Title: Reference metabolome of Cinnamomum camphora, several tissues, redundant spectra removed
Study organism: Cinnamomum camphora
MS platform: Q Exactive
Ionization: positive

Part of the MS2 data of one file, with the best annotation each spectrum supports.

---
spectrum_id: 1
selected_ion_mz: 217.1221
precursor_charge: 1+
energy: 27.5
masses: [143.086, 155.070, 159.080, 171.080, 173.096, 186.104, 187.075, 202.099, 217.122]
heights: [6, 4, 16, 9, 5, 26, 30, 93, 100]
label: ["C11H11+ loss of C3H6O2", null, "C11H11O+ loss of C3H6O", "C12H11O+ loss of C2H6O", "C12H13O+ loss of C2H4O", "C13H14O+•", "C12H11O2+ loss of C2H6", "C13H14O2+•", "C14H17O2+ precursor"]
-> Likely formula C14H16O2 ([M+H]+, ion C14H17O2+). Confidence 0.96.

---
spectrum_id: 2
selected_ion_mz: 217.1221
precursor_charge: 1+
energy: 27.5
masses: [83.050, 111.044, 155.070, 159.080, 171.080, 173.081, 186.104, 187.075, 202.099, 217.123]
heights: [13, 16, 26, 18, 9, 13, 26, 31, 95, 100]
label: ["C5H7O+ loss of C9H10O", "C6H7O2+ loss of C8H10", null, "C11H11O+ loss of C3H6O", "C12H11O+ loss of C2H6O", null, "C13H14O+•", "C12H11O2+ loss of C2H6", "C13H14O2+•", "C14H17O2+ precursor"]
-> Ion formula C14H17O2+; adduct and structure open. Confidence 1.00.

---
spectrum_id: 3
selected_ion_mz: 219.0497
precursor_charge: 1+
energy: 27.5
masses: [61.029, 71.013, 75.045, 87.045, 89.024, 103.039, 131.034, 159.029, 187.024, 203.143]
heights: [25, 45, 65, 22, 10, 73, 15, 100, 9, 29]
label: ["C2H5O2+ loss of C6H6O5", "C3H3O2+ loss of C5H8O5", "C3H7O2+ loss of C5H4O5", "C4H7O2+ loss of C4H4O5", "C3H5O3+ loss of C5H6O4", "C4H7O3+ loss of C4H4O4", "C5H7O4+ loss of C3H4O3", "C6H7O5+ loss of C2H4O2", "C7H7O6+ loss of CH4O", null]
-> Likely formula C8H10O7 ([M+H]+, ion C8H11O7+). Confidence 0.92.

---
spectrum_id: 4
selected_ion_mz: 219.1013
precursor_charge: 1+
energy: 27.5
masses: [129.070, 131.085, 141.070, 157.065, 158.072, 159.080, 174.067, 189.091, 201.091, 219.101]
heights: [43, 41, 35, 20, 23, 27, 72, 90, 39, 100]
label: ["C10H9+ loss of C3H6O3", "C10H11+ loss of C3H4O3", "C11H9+ loss of C2H6O3", "C11H9O+ loss of C2H6O2", "C11H10O+•", "C11H11O+ loss of C2H4O2", "C11H10O2+•", "C12H13O2+ loss of CH2O", "C13H13O2+ loss of H2O", "C13H15O3+ precursor"]
-> Ion formula C13H15O3+; adduct and structure open. Confidence 1.00.

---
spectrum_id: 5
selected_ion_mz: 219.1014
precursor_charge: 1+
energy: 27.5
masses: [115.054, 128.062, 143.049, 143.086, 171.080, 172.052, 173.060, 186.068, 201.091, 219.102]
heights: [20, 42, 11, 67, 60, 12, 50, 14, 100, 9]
label: ["C9H7+ loss of C4H8O3", "C10H8+•", "C10H7O+ loss of C3H8O2", "C11H11+ loss of C2H4O3", "C12H11O+ loss of CH4O2", "C11H8O2+•", "C11H9O2+ loss of C2H6O", "C12H10O2+•", "C13H13O2+ loss of H2O", "C13H15O3+ precursor"]
-> Ion formula C13H15O3+; adduct and structure open. Confidence 1.00.
